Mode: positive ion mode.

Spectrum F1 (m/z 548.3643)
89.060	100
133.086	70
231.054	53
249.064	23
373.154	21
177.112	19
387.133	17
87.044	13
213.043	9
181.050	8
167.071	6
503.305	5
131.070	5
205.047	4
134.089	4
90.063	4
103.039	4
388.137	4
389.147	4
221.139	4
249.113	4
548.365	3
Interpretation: Fragments: 177.112 C8H17O4+, 133.086 C6H13O3+, 89.060 C4H9O2+, 87.044 C4H7O2+. Ion C24H54NO12+, likely [M+NH4]+ of C24H50O12; structure open. Likely class: Organooxygen compounds. Observed at 2.1 min.

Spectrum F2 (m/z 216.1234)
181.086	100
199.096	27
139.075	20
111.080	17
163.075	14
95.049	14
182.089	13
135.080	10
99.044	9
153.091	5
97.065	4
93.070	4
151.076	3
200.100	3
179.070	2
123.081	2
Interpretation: Ion C10H18NO4+, likely [M+NH4]+ of C10H14O4; structure open. Observed at 1.8 min.
Ranked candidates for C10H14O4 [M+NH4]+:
  1-(2-methyl-5-oxooxolan-2-yl)pentane-1,4-dione, CC(=O)CCC(=O)C1(C)CCC(=O)O1 0.15
  5-methyl-5-[(5-oxooxolan-2-yl)methyl]oxolan-2-one, CC1(CC2CCC(=O)O2)CCC(=O)O1 0.03
  other 0.82

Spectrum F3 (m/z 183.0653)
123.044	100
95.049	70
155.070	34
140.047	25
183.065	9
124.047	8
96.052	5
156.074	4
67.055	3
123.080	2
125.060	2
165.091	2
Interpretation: Ion C9H11O4+, likely [M+H]+ of C9H10O4; structure open. Observed at 2.0 min.
Ranked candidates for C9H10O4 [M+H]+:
  Syringaldehyde, COc1cc(C=O)cc(OC)c1O 0.29
  5-hydroxy-2,4-dimethoxybenzaldehyde, COc1cc(OC)c(C=O)cc1O 0.03
  4-hydroxy-2,5-dimethoxybenzaldehyde, COc1cc(C=O)c(OC)cc1O 0.03
  other 0.65

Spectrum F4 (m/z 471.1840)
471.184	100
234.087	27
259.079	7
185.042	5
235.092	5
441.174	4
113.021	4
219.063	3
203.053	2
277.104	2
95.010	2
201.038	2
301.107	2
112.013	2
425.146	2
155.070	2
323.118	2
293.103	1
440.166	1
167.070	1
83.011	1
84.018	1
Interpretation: Ion C20H32NaO11+, likely [M+Na]+ of C20H32O11; structure open. Likely class: Benzene and substituted derivatives. Observed at 1.9 min.
Ranked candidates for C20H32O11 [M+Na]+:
  COc1cc(CCCO)cc(OC)c1OC(CO)COC1OC(CO)C(O)C(O)C1O (in silico) 0.19
  COc1cc(OC(CO)COC2OC(CO)C(O)C(O)C2O)c(OC)cc1CCCO 0.13
  other 0.68

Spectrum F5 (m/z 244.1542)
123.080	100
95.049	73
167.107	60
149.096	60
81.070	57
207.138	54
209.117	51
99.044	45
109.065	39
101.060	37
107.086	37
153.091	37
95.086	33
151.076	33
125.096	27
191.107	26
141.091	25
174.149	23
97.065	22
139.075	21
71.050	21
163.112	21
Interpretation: Fragments: 209.117 C12H17O3+, 167.107 C10H15O2+, 149.096 C10H13O+, 99.044 C5H7O2+, 95.049 C6H7O+, 81.070 C6H9+. The ion is C12H22NO4+. Observed at 1.8 min.

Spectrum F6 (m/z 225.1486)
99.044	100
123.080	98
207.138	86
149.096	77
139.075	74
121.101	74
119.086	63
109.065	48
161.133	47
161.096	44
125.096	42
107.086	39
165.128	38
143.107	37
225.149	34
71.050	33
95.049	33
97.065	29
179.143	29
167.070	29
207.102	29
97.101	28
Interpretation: Fragments: 207.138 C13H19O2+, 149.096 C10H13O+, 139.075 C8H11O2+, 119.086 C9H11+, 109.065 C7H9O+, 99.044 C5H7O2+. The ion is C13H21O3+. Observed at 2.0 min.

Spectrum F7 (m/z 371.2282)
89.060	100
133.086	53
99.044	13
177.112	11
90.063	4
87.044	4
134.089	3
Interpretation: Fragment formulas: 133.086 C6H13O3+, 89.060 C4H9O2+. [M+H]+ of C16H34O9: Octaethylene glycol, OCCOCCOCCOCCOCCOCCOCCOCCO. Likely class: Organooxygen compounds. Observed at 1.8 min.
Ranked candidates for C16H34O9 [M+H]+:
  Octaethylene glycol, OCCOCCOCCOCCOCCOCCOCCOCCO 0.91
  other 0.09

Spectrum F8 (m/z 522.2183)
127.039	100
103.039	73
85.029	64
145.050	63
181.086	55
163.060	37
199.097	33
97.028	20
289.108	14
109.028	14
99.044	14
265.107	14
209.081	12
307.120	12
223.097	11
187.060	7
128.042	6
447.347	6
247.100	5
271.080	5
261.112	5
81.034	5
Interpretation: Assigned ions: 127.039 C6H7O3+, 103.039 C4H7O3+. Ion C22H36NO13+, likely [M+NH4]+ of C22H32O13; structure open. Observed at 1.8 min.

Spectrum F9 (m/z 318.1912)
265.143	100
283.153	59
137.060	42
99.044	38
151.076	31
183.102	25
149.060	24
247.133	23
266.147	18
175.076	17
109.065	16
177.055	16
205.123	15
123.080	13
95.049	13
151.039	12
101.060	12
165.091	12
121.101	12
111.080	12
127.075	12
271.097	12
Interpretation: Ion C15H28NO6+, likely [M+NH4]+ of C15H24O6; structure open. Observed at 1.8 min.

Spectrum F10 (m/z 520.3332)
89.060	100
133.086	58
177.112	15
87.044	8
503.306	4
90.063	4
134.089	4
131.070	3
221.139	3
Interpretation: Fragments: 177.112 C8H17O4+, 133.086 C6H13O3+, 89.060 C4H9O2+. Level 2: undecaethylene glycol | C22H46O12 | [M+NH4]+ | O(CCO)CCOCCOCCOCCOCCOCCOCCOCCOCCOCCO. (Organic oxygen compounds / Organooxygen compounds). Observed at 2.0 min.

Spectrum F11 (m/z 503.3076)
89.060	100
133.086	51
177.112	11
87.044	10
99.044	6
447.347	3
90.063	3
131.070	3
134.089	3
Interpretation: Main product ions: 177.112 C8H17O4+, 133.086 C6H13O3+, 89.060 C4H9O2+, 87.044 C4H7O2+. [M+H]+, C22H46O12, OCCOCCOCCOCCOCCOCCOCCOCCOCCOCCOCCO, undecaethylene glycol [level 2]. Observed at 2.0 min.

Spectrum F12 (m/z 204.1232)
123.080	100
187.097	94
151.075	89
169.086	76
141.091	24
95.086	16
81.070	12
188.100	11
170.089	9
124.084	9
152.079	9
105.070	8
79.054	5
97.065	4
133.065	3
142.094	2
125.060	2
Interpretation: Fragments: 187.097 C9H15O4+, 169.086 C9H13O3+, 151.075 C9H11O2+, 141.091 C8H13O2+, 95.086 C7H11+, 81.070 C6H9+. The ion is C9H18NO4+. Observed at 1.8 min.

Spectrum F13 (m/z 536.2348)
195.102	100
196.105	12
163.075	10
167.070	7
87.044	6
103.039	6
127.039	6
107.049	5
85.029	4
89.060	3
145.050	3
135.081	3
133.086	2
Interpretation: Ion C23H38NO13+, likely [M+NH4]+ of C23H34O13; structure open. Observed at 2.0 min.

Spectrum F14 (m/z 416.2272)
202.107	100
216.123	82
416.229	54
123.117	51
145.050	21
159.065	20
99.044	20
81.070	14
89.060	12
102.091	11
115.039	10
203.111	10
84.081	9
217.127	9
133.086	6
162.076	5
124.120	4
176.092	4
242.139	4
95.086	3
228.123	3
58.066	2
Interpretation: Ion C20H34NO8+, likely [M+H]+ of C20H33NO8; structure open. Observed at 2.0 min.

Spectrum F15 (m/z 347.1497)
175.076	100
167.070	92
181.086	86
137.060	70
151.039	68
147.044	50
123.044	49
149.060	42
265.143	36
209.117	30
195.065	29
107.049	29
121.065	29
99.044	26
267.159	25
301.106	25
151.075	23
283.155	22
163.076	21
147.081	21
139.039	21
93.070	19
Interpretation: Fragments: 181.086 C10H13O3+, 175.076 C11H11O2+, 167.070 C9H11O3+, 151.039 C8H7O3+, 147.044 C9H7O2+, 137.060 C8H9O2+. Ion C19H23O6+, likely [M+H]+ of C19H22O6; structure open. Observed at 2.0 min.

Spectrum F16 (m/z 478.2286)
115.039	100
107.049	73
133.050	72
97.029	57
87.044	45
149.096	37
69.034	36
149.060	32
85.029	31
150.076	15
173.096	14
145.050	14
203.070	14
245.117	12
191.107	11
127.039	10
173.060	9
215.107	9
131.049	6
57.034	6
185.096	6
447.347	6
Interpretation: Diagnostic: 107.049 hydroxybenzyl. C21H32O11, [M+NH4]+, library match (level 2). SMILES CC(CCc1ccc(O)cc1)OC1OC(COC2OCC(O)(CO)C2O)C(O)C(O)C1O Isomers are not excluded. Belongs to Lipids and lipid-like molecules / Fatty Acyls. Observed at 1.9 min.

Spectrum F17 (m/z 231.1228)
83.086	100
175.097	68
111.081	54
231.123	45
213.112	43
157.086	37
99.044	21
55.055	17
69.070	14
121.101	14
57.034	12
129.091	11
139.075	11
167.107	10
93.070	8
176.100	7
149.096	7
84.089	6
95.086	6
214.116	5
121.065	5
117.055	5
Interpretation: Ion C11H19O5+, likely [M+H]+ of C11H18O5; structure open. Observed at 2.0 min.
Ranked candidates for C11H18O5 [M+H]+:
  8-(oxiran-2-ylmethoxy)-8-oxooctanoic acid, O=C(O)CCCCCCC(=O)OCC1CO1 0.28
  other 0.72

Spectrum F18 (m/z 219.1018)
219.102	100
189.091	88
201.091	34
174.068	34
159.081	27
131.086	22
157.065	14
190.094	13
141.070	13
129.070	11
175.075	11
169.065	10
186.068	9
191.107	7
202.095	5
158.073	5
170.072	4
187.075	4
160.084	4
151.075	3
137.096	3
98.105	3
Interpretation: The ion is C13H15O3+. Observed at 2.0 min.

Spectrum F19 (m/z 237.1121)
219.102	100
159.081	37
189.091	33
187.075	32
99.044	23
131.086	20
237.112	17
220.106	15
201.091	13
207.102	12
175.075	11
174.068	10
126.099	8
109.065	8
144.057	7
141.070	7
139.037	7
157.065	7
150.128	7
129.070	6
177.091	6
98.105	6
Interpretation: The ion is C13H17O4+. Observed at 2.0 min.

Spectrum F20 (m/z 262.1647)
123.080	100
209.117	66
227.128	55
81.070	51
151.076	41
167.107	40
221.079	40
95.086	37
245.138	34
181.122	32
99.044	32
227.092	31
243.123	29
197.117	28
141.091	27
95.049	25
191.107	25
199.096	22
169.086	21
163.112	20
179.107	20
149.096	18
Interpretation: Fragment formulas: 227.128 C12H19O4+, 209.117 C12H17O3+, 81.070 C6H9+. Ion C12H24NO5+, likely [M+NH4]+ of C12H20O5; structure open. Observed at 1.8 min.

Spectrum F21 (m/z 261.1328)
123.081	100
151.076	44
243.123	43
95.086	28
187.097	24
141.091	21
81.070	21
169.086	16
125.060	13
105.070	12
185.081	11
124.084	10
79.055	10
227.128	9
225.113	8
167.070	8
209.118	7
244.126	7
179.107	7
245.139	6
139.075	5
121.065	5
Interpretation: Ion C12H21O6+, likely [M+H]+ of C12H20O6; structure open. Observed at 1.9 min.

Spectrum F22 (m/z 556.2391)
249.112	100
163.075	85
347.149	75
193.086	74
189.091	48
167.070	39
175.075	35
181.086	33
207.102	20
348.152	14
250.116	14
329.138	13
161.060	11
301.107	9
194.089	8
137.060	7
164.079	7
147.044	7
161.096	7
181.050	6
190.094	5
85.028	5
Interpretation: Ion C26H38NO12+, likely [M+NH4]+ of C26H34O12; structure open. Observed at 2.0 min.

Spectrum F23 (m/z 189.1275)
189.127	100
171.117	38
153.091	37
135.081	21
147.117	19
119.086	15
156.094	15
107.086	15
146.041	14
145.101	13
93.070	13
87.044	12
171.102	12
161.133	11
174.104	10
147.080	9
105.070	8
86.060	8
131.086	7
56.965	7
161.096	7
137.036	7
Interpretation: The ion is C13H17O+. Observed at 1.8 min.

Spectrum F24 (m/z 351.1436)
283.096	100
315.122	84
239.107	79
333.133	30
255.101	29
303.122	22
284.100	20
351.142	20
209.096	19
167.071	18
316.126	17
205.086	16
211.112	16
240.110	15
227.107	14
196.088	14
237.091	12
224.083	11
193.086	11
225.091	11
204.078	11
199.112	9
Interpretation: Main product ions: 315.122 C18H19O5+, 283.096 C17H15O4+, 239.107 C16H15O2+. C18H23O7+ fits the precursor and fragments; [M+H]+ of C18H22O7. Structure not assigned. Observed at 1.8 min.

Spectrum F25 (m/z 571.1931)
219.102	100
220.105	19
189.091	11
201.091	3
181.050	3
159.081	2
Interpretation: No annotation. Observed at 2.0 min.

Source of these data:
Species: Homo sapiens
Mass spectrometer: Q Exactive
Sample: method: C18 reverse phase, positive ESI, Q Exactive; time: day 8; extract: ethanol-water (9:1); material: arm skin swab
MassIVE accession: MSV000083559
